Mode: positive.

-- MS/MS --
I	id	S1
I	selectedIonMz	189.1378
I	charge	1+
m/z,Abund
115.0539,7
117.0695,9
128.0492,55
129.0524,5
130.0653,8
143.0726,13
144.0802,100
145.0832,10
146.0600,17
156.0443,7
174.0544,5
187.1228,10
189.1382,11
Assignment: Likely formula C12H16N2 ([M+H]+, ion C12H17N2+). Likely class: Indoles and derivatives. Eluted at 6.3 min.
Peak formulas, by exact mass: 115.0539 C9H7+ (loss of C3H10N2); 117.0695 C9H9+ (loss of C3H8N2); 130.0653 C9H8N+ (loss of C3H9N); 143.0726 C10H9N+•; 144.0802 C10H10N+ (loss of C2H7N); 189.1382 C12H17N2+ precursor

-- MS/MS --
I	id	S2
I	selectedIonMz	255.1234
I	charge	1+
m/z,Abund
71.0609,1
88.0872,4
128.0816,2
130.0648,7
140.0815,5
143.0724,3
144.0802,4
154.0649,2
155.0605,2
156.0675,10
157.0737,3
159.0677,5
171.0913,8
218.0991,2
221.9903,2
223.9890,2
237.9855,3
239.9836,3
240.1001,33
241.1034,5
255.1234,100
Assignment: Likely formula C14H14N4O ([M+H]+, ion C14H15N4O+). Eluted at 6.4 min.
Peak formulas, by exact mass: 71.0609 C3H7N2+; 128.0816 C5H10N3O+; 130.0648 C9H8N+; 140.0815 C6H10N3O+; 144.0802 C10H10N+; 154.0649 C11H8N+; 155.0605 C10H7N2+; 156.0675 C10H8N2+•; 159.0677 C10H9NO+•; 171.0913 C11H11N2+ (loss of C3H4N2O); 240.1001 C13H12N4O+•; 255.1234 C14H15N4O+ precursor
Possible structures for C14H14N4O [M+H]+ (probability): 30% [H]N=C1N(C)C(=O)C(=Cc2c[nH]c3ccccc23)N1C; 20% CN=C1N=C(O)C(=Cc2c[nH]c3ccccc23)N1C; 11% CNc1nc(C=C2C=Nc3ccccc32)c(O)n1C; 39% none of these

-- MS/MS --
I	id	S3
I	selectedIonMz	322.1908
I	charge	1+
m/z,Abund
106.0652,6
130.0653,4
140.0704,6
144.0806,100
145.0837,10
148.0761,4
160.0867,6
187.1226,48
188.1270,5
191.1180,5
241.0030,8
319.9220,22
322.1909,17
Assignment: Tentative composition C20H24N3O+. Eluted at 6.4 min.
Peak formulas, by exact mass: 106.0652 C7H8N+; 130.0653 C9H8N+; 144.0806 C10H10N+; 148.0761 C9H10NO+; 160.0867 C9H10N3+; 187.1226 C12H15N2+; 191.1180 C11H15N2O+; 322.1909 C20H24N3O+ precursor

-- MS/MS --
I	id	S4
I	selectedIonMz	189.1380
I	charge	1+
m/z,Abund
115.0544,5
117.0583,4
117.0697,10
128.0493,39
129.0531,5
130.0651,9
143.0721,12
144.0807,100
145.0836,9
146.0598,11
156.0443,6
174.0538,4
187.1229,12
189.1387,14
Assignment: Likely formula C12H16N2 ([M+H]+, ion C12H17N2+). Likely class: Indoles and derivatives. Eluted at 6.3 min.
Peak formulas, by exact mass: 115.0544 C9H7+ (loss of C3H10N2); 117.0697 C9H9+ (loss of C3H8N2); 130.0651 C9H8N+ (loss of C3H9N); 143.0721 C10H9N+•; 144.0807 C10H10N+ (loss of C2H7N); 189.1387 C12H17N2+ precursor

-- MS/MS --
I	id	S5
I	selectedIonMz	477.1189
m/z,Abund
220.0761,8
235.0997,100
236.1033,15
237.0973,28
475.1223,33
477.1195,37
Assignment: Unassigned. Eluted at 6.2 min.

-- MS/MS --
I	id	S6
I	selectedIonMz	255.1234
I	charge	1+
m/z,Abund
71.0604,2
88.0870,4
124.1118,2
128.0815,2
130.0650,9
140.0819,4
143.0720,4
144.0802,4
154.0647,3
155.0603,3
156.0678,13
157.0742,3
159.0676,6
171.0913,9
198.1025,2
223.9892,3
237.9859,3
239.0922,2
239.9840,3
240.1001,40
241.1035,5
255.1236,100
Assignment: Likely formula C14H14N4O ([M+H]+, ion C14H15N4O+). Eluted at 6.4 min.
Peak formulas, by exact mass: 71.0604 C3H7N2+; 128.0815 C5H10N3O+; 130.0650 C9H8N+; 140.0819 C6H10N3O+; 144.0802 C10H10N+; 154.0647 C11H8N+; 155.0603 C10H7N2+; 156.0678 C10H8N2+•; 159.0676 C10H9NO+•; 171.0913 C11H11N2+ (loss of C3H4N2O); 198.1025 C12H12N3+ (loss of C2H3NO); 239.0922 C13H11N4O+ (loss of CH4); 240.1001 C13H12N4O+•; 255.1236 C14H15N4O+ precursor
Possible structures for C14H14N4O [M+H]+ (probability): 30% [H]N=C1N(C)C(=O)C(=Cc2c[nH]c3ccccc23)N1C; 20% CN=C1N=C(O)C(=Cc2c[nH]c3ccccc23)N1C; 11% CNc1nc(C=C2C=Nc3ccccc32)c(O)n1C; 39% none of these

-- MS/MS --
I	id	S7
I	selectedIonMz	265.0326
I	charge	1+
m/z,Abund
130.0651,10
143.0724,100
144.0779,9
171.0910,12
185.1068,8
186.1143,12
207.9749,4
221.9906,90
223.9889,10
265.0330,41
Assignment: Likely formula C12H13BrN2 ([M+H]+, ion C12H14BrN2+). Likely class: Indoles and derivatives. Eluted at 5.8 min.
Peak formulas, by exact mass: 130.0651 C9H8N+; 143.0724 C10H9N+•; 171.0910 C11H11N2+ (loss of CH3Br); 185.1068 C12H13N2+ (loss of HBr); 186.1143 C12H14N2+•; 207.9749 C9H7BrN+ (loss of C3H7N); 221.9906 C10H9BrN+ (loss of C2H5N); 265.0330 C12H14BrN2+ precursor
Possible structures for C12H13BrN2 [M+H]+ (probability): 8% 8-Bromo-2-methyl-2,3,4,5-tetrahydro-1H-pyrido[4,3-b]indole, CN1CCc2[nH]c3ccc(Br)cc3c2C1; 4% 7-bromo-2-methyl-3,4-dihydro-1H-pyrazino[1,2-a]indole, CN1CCn2c(cc3ccc(Br)cc32)C1; 88% none of these

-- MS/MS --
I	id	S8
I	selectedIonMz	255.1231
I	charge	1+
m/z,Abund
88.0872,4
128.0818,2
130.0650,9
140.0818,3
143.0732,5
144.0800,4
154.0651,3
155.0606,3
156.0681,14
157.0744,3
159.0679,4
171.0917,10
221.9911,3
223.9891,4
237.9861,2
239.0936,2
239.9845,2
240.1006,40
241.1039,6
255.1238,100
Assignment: Composition C14H15N4O+; not identified further. Eluted at 5.8 min.
Peak formulas, by exact mass: 128.0818 C5H10N3O+; 130.0650 C9H8N+; 140.0818 C6H10N3O+; 143.0732 C10H9N+•; 144.0800 C10H10N+; 154.0651 C11H8N+; 155.0606 C10H7N2+; 156.0681 C10H8N2+•; 171.0917 C11H11N2+ (loss of C3H4N2O); 240.1006 C13H12N4O+•; 255.1238 C14H15N4O+ precursor

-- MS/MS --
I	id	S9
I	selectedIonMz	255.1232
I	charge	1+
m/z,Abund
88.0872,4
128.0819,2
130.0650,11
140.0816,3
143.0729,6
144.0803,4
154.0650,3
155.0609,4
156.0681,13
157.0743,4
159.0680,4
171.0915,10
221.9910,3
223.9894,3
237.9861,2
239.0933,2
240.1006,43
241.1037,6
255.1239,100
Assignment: Composition C14H15N4O+; not identified further. Eluted at 5.8 min.
Peak formulas, by exact mass: 128.0819 C5H10N3O+; 130.0650 C9H8N+; 140.0816 C6H10N3O+; 143.0729 C10H9N+•; 144.0803 C10H10N+; 154.0650 C11H8N+; 155.0609 C10H7N2+; 156.0681 C10H8N2+•; 171.0915 C11H11N2+ (loss of C3H4N2O); 239.0933 C13H11N4O+ (loss of CH4); 240.1006 C13H12N4O+•; 255.1239 C14H15N4O+ precursor

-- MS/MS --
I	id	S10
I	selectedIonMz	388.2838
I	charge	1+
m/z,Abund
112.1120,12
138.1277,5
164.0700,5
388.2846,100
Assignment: Composition C24H38NO3+; not identified further. Eluted at 5.8 min.
Peak formulas, by exact mass: 112.1120 C7H14N+; 138.1277 C9H16N+; 164.0700 C9H10NO2+; 388.2846 C24H38NO3+ precursor

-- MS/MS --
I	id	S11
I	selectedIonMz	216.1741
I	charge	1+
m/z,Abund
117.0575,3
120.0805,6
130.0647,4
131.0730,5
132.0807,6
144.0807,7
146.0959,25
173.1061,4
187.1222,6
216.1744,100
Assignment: Likely formula C15H21N ([M+H]+, ion C15H22N+). Eluted at 6.0 min.
Peak formulas, by exact mass: 117.0575 C8H7N+•; 120.0805 C8H10N+ (loss of C7H12); 130.0647 C9H8N+ (loss of C6H14); 131.0730 C9H9N+•; 132.0807 C9H10N+ (loss of C6H12); 144.0807 C10H10N+ (loss of C5H12); 146.0959 C10H12N+ (loss of C5H10); 216.1744 C15H22N+ precursor

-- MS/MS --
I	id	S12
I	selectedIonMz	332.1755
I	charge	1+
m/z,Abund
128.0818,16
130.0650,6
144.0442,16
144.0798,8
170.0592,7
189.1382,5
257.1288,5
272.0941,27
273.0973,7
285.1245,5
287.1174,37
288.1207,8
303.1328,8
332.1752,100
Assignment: Tentative composition C21H22N3O+. Eluted at 6.0 min.
Peak formulas, by exact mass: 128.0818 C5H10N3O+; 130.0650 C9H8N+; 144.0442 C9H6NO+; 144.0798 C10H10N+; 170.0592 C11H8NO+; 189.1382 C12H17N2+; 272.0941 C18H12N2O+•; 285.1245 C19H15N3+•; 287.1174 C19H15N2O+ (loss of C2H7N); 332.1752 C21H22N3O+ precursor

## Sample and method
Sample origin: Smenospongia (sponge)
Material: frozen sponge tissue
Extract: dichloromethane-methanol (1:1)
Setting: Florida Keys
Method: C18 reversed phase, positive ESI, Bruker ImpactII Qq-TOF
Project: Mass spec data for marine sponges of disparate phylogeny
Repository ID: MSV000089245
